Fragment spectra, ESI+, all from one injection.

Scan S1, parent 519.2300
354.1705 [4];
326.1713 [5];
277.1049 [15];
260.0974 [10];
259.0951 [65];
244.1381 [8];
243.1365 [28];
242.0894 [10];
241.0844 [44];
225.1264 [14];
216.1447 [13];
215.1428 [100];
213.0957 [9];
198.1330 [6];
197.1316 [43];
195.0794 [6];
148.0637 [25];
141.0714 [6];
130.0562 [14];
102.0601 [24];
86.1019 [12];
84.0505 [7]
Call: Likely formula C21H34N4O11 ([M+H]+, ion C21H35N4O11+). Likely class: Polypeptides. It comes off at 145 s.
Fragment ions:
197.1316 C15H17+
215.1428 C15H19O+
277.1049 C10H17N2O7+
326.1713 C15H24N3O5+ (loss of C6H11NO6)
Ranked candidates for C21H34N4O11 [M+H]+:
15% CC(C)CC(NC(=O)C(N)CCC(=O)O)C(=O)NC(CCC(=O)O)C(=O)NC(CCC(=O)O)C(=O)O (in silico)
85% none of these

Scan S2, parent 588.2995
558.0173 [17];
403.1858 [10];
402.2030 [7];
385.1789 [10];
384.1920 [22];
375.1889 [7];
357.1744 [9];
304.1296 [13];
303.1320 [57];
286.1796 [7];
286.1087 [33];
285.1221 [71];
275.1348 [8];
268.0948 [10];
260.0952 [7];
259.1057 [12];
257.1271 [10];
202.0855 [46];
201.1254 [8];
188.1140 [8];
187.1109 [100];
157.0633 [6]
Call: Likely formula C24H41N7O10 ([M+H]+, ion C24H42N7O10+). Likely class: Carboxylic acids and derivatives. It comes off at 149 s.
Fragment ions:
187.1109 C13H15O+
202.0855 C12H12NO2+
275.1348 C10H19N4O5+
384.1920 C21H26N3O4+
402.2030 C21H28N3O5+ (loss of C3H14N4O5)

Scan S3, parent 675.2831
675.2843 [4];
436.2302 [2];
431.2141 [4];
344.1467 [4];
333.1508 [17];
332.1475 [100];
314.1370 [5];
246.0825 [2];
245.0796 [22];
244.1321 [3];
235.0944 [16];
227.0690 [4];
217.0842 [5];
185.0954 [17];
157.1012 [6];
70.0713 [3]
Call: Likely formula C27H42N6O14 ([M+H]+, ion C27H43N6O14+). Likely class: Polypeptides. It comes off at 157 s.
Fragment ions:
157.1012 C12H13+
185.0954 C13H13O+
217.0842 C9H9N6O+
344.1467 C14H22N3O7+
675.2843 C27H43N6O14+ precursor

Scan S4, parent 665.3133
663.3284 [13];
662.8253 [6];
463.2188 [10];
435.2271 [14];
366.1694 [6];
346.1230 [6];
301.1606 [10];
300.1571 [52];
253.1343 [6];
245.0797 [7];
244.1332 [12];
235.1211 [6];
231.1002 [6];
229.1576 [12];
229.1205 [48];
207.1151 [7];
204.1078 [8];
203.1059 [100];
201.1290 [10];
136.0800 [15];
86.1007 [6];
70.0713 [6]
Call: Likely formula C30H44N6O11 ([M+H]+, ion C30H45N6O11+). Likely class: Polypeptides. It comes off at 175 s.
Fragment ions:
201.1290 C14H17O+
203.1059 C13H15O2+
229.1205 C11H13N6+
244.1332 C15H18NO2+
253.1343 C16H17N2O+
366.1694 C22H24NO4+
Ranked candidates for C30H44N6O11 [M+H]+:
10% CC(C)CC(N)C(=O)NC(CC(=O)O)C(=O)NC(C)C(=O)NC(Cc1ccc(O)cc1)C(=O)N1CCCC1C(=O)NC(CO)C(=O)O (in silico)
90% none of these

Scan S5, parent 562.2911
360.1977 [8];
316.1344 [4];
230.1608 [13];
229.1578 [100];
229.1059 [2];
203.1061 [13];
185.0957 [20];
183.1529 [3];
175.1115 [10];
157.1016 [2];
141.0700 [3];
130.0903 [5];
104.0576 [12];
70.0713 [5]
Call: Likely formula C24H43N5O8S ([M+H]+, ion C24H44N5O8S+). It comes off at 193 s.
Fragment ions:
175.1115 C12H15O+
185.0957 C13H13O+
203.1061 C13H15O2+
229.1578 C16H21O+

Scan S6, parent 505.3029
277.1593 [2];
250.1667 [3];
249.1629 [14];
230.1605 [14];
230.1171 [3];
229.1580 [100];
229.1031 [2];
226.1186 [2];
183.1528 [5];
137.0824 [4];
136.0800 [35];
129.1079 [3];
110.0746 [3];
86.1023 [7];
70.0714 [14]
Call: The ion is C26H41N4O6+. It comes off at 204 s.
Fragment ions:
229.1580 C16H21O+
249.1629 C19H21+

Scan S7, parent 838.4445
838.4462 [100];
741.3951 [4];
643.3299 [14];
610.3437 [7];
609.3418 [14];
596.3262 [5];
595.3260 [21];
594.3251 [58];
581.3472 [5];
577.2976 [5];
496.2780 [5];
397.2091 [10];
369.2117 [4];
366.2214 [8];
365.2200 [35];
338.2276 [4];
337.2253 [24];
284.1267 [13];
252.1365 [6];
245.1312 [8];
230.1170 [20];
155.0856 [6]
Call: Likely formula C41H59N9O10 ([M+H]+, ion C41H60N9O10+). Likely class: Peptidomimetics. It comes off at 207 s.
Fragment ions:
155.0856 C12H11+
741.3951 C36H53N8O9+ (loss of C5H7NO)
838.4462 C41H60N9O10+ precursor
Ranked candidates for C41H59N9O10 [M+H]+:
52% CCC(C)C(NC(=O)C1CCCN1C(=O)CNC(=O)C1CCCN1C(=O)C(Cc1ccccc1)NC(=O)C1CCCN1)C(=O)N1CCCC1C(=O)NC(CC(N)=O)C(=O)O
5% CC(C)CC(NC(=O)C1CCCN1C(=O)CNC(=O)C1CCCN1C(=O)C(Cc1ccccc1)NC(=O)C1CCCN1)C(=O)N1CCCC1C(=O)NC(CC(N)=O)C(=O)O (in silico)
43% none of these

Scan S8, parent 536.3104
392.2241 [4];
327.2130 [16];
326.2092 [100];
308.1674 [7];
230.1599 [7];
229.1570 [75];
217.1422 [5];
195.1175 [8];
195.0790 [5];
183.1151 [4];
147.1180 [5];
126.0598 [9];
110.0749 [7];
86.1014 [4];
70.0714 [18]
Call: Likely formula C26H41N5O7 ([M+H]+, ion C26H42N5O7+). Likely class: Polypeptides. It comes off at 230 s.
Fragment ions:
147.1180 C11H15+
195.1175 C15H15+
Ranked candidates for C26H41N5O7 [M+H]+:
10% CCC(C)C(NC(=O)C1CCCN1C(=O)C1CCCN1C(=O)C(NC(=O)C1CCC(=O)N1)C(C)C)C(=O)O (in silico)
6% CC(C)CC(NC(=O)C1CCCN1C(=O)C1CCCN1C(=O)C(NC(=O)C1CCC(=O)N1)C(C)C)C(=O)O (in silico)
84% none of these

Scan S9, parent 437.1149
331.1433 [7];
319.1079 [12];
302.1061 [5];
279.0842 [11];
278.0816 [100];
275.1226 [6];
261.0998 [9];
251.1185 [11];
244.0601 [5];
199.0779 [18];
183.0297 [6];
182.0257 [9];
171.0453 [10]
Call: Formula C21H22N2O5S, ion [M+Na]+. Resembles nafcillin (c1ccc2c(C(=O)NC3C(=O)N4C3SC(C)(C)C4C(=O)O)c(OCC)ccc2c1) but not peak for peak; possibly an isomer. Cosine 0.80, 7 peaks. It comes off at 284 s.

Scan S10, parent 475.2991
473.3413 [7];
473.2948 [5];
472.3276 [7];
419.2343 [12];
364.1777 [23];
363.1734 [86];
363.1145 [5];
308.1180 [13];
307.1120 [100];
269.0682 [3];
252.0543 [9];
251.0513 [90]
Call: Likely formula C28H43O4P ([M+H]+, ion C28H44O4P+). Likely class: Organic phosphoric acids and derivatives. It comes off at 465 s.
Fragment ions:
307.1120 C16H20O4P+ (loss of C12H24)
363.1734 C20H28O4P+ (loss of C8H16)
419.2343 C24H36O4P+ (loss of C4H8)
Ranked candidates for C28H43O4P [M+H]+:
30% bis(2,4-ditert-butylphenyl) hydrogen phosphate, CC(C)(C)c1ccc(OP(=O)(O)Oc2ccc(C(C)(C)C)cc2C(C)(C)C)c(C(C)(C)C)c1
7% bis(2,6-ditert-butylphenyl) hydrogen phosphate, CC(C)(C)c1cccc(C(C)(C)C)c1OP(=O)(O)Oc1c(C(C)(C)C)cccc1C(C)(C)C
4% CC(C)(C)CC(C)(C)c1ccc(OP(=O)(O)Oc2ccc(C(C)(C)CC(C)(C)C)cc2)cc1
3% bis(3,5-ditert-butylphenyl) hydrogen phosphate, CC(C)(C)c1cc(OP(=O)(O)Oc2cc(C(C)(C)C)cc(C(C)(C)C)c2)cc(C(C)(C)C)c1
56% none of these

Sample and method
Species: Staphylococcus aureus
MS platform: maXis
Preparation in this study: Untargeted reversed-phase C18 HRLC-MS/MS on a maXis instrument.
This injection: method: RP-C18 untargeted HRLC-MS/MS, maXis; medium: CA-MHB
Title: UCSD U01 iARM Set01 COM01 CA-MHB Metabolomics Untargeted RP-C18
Keywords: UCSD U01
